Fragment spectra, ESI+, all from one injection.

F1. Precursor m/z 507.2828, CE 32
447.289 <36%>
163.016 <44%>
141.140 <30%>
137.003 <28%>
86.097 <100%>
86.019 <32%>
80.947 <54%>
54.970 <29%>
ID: No annotation. RT = 16.7 min

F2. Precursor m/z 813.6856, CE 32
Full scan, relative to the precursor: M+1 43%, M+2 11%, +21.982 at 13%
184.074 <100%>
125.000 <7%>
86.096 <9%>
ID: Fragment formulas: 184.074 C5H15NO4P+, 125.000 C2H6O4P+, 86.096 C5H12N+. Level 3: SM 42:2;O2 | C47H93N2O6P | [M+H]+. RT = 16.8 min

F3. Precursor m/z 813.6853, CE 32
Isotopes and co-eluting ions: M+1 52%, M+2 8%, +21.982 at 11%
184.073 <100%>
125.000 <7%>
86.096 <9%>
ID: [M+H]+ of SM 42:2;O2, C47H93N2O6P (rule-based lipid annotation). RT = 17.1 min

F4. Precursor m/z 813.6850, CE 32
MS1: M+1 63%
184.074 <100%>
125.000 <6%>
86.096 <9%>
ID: Peaks explained: 184.074 C5H15NO4P+, 125.000 C2H6O4P+, 86.096 C5H12N+. SM 42:2;O2, C47H93N2O6P, [M+H]+; sphingomyelin by its class-specific fragments. RT = 16.7 min

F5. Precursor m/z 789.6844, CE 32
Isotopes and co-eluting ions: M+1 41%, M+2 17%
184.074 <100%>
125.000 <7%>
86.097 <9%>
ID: Fragments are those of a sphingomyelin. Mass fits SM 40:0;O2, C45H93N2O6P, as [M+H]+. Only the total of carbons and double bonds is known. RT = 17.1 min

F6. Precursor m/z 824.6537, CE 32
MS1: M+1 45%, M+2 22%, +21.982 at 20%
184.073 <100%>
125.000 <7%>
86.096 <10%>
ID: Fragment formulas: 184.073 C5H15NO4P+, 125.000 C2H6O4P+, 86.096 C5H12N+. ether phosphatidylcholine; PC O-40:4; C48H90NO7P; [M+H]+. RT = 16.8 min

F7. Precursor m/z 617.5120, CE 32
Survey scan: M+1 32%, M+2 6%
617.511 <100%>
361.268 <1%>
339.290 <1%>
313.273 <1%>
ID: Tentative composition C37H70NaO5+. RT = 16.7 min

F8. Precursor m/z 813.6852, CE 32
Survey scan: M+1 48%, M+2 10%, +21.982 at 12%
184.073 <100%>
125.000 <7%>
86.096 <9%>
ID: Lipid: SM 42:2;O2 (C47H93N2O6P, [M+H]+). Sum composition; the individual chains are not resolved. RT = 17.0 min

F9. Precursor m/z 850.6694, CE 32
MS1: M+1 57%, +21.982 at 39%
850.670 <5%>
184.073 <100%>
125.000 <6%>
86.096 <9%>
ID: [M+H]+ of PC O-42:5, C50H92NO7P (rule-based lipid annotation). RT = 17.0 min

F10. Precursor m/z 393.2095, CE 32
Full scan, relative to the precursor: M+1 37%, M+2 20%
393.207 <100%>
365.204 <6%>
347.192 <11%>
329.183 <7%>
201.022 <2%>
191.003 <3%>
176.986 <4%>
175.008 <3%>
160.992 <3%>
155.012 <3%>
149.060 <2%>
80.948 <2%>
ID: No confident match or formula. RT = 16.8 min

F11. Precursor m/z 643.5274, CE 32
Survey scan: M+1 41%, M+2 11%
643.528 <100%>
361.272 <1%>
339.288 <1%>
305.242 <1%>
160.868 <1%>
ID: Ion C39H72NaO5+, likely [M+Na]+ of C39H72O5; structure open. Likely class: Glycerolipids. RT = 17.1 min

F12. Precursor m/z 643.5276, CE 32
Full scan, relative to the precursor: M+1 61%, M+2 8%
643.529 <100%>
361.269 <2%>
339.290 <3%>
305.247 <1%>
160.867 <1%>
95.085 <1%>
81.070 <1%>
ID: Ion C39H72NaO5+, likely [M+Na]+ of C39H72O5; structure open. Likely class: Glycerolipids. RT = 16.9 min

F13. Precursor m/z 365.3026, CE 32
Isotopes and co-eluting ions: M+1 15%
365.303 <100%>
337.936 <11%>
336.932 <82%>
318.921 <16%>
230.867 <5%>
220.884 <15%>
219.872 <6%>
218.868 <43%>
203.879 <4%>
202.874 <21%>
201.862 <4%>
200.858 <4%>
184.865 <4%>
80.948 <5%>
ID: No confident match or formula. RT = 16.9 min

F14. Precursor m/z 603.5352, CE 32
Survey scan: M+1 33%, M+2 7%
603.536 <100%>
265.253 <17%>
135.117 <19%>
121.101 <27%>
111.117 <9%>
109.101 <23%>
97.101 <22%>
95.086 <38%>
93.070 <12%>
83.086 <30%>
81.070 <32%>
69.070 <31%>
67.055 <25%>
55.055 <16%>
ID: The ion is C39H71O4+. Likely class: Glycerolipids. RT = 17.0 min

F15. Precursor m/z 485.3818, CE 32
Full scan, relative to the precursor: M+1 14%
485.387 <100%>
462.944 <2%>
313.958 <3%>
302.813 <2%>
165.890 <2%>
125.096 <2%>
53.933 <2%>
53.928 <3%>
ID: Not annotated. RT = 16.9 min

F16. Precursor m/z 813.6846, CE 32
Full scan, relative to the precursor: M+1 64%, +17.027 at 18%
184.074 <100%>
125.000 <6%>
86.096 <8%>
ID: [M+H]+ of SM 42:2;O2, C47H93N2O6P. RT = 17.1 min

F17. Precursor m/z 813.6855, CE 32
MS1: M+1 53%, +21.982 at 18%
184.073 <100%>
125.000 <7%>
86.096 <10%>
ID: [M+H]+ of SM 42:2;O2, C47H93N2O6P (rule-based lipid annotation). RT = 16.8 min

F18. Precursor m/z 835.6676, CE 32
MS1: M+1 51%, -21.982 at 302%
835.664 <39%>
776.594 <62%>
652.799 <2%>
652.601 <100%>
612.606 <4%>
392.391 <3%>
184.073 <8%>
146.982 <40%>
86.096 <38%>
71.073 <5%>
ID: [M+Na]+ of SM 42:2;O2, C47H93N2O6P. RT = 16.9 min

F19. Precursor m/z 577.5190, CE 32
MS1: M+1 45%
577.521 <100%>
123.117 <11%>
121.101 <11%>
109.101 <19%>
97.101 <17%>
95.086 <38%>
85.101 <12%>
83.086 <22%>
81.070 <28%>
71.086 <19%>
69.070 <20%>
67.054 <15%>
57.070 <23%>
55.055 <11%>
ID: Tentative composition C37H69O4+. RT = 16.7 min

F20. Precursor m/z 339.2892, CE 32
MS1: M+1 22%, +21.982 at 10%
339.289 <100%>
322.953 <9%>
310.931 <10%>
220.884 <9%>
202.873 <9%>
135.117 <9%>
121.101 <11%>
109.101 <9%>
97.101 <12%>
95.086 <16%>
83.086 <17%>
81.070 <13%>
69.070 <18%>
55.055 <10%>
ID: The ion is C21H39O3+. Likely class: Glycerolipids. Possibly formed in the source. RT = 17.0 min

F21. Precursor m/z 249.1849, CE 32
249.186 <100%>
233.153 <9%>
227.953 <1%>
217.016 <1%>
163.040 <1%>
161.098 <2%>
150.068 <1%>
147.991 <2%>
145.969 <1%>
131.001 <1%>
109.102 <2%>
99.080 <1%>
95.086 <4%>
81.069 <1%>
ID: Peaks explained: 233.153 C15H21O2+, 95.086 C7H11+. The ion is C16H25O2+. RT = 16.9 min

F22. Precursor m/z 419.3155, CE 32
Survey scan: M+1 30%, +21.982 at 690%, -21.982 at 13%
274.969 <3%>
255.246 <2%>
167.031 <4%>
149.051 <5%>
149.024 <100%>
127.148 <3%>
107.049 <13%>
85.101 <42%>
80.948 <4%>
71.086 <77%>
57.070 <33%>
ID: Level 4: C26H42O4 | [M+H]+. RT = 17.1 min

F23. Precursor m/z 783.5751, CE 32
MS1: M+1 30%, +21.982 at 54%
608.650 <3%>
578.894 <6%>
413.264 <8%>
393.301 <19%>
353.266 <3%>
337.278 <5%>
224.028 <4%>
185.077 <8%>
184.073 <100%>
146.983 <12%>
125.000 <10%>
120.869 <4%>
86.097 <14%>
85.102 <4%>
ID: No annotation. RT = 16.9 min

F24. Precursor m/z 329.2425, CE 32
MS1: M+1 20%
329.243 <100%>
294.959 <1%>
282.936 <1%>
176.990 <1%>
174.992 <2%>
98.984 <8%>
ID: No confident match or formula. RT = 17.0 min

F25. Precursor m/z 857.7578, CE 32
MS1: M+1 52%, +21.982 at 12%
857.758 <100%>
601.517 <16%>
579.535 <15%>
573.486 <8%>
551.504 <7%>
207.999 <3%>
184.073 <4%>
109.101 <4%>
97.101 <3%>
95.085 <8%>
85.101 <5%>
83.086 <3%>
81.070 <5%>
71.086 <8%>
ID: Tentative composition C53H102NaO6+. RT = 17.1 min

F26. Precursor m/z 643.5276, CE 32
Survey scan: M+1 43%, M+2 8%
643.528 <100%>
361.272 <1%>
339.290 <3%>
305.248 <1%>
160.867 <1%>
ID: Ion C39H72NaO5+, likely [M+Na]+ of C39H72O5; structure open. Likely class: Glycerolipids. RT = 17.0 min

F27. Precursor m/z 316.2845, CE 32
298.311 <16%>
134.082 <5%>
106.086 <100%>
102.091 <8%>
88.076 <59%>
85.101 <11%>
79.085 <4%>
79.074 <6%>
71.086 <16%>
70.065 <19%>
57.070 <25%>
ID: Fragments: 106.086 C4H12NO2+, 88.076 C4H10NO+, 57.070 C4H9+. The ion is C18H38NO3+. RT = 17.0 min.
Chance of each structure for C18H37NO3 [M+H]+: 25% N,N-bis(2-hydroxyethyl)tetradecanamide, CCCCCCCCCCCCCC(=O)N(CCO)CCO | 75% not listed

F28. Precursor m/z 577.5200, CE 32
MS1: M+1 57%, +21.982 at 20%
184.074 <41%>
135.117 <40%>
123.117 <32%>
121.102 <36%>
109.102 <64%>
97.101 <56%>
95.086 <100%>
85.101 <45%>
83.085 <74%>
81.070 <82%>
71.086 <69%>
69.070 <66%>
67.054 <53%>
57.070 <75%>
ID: Precursor ion composition C37H69O4+; no structure assigned. RT = 16.8 min

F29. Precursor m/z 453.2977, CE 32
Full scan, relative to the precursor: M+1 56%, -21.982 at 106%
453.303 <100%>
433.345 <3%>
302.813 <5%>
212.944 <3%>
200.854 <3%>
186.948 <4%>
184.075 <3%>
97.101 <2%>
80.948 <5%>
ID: No annotation. RT = 16.8 min

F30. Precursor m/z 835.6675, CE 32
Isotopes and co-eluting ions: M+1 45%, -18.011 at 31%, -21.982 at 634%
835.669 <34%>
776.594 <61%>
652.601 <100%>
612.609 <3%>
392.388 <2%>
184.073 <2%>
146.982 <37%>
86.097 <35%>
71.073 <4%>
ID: Assigned ions: 776.594 C44H84NNaO6P+, 652.601 C42H79NNaO2+. [M+Na]+ of SM 42:2;O2, C47H93N2O6P. RT = 16.8 min

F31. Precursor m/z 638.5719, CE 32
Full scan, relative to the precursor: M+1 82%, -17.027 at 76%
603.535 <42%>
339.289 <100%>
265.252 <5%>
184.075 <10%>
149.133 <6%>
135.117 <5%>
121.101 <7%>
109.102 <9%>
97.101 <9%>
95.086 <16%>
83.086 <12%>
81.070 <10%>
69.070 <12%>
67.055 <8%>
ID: diacylglycerol; DG 18:1_18:1; C39H72O5; [M+NH4]+. RT = 17.0 min

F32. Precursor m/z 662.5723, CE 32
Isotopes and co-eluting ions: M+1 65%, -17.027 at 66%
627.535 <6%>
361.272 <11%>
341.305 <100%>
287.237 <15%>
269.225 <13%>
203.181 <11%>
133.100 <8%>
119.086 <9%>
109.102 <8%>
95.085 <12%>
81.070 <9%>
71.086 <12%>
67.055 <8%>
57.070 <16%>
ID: DG 18:0_20:4, C41H72O5, [M+NH4]+; diacylglycerol by its class-specific fragments. RT = 17.0 min

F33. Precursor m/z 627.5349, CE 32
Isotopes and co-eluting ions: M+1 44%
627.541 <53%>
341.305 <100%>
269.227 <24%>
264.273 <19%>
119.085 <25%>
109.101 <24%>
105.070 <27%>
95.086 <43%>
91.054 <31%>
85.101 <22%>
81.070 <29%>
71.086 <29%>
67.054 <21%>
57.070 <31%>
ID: Unassigned. RT = 17.1 min

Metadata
Acquired on: Thermo Q Exactive HF-X Orbitrap
Run type: pooled QC
Sample metadata: chromatography: Reversed phase; Acquity UPLC HSS T3 C18 (100 x 2.1mm, 1.8um); material: Seminal plasma
Study: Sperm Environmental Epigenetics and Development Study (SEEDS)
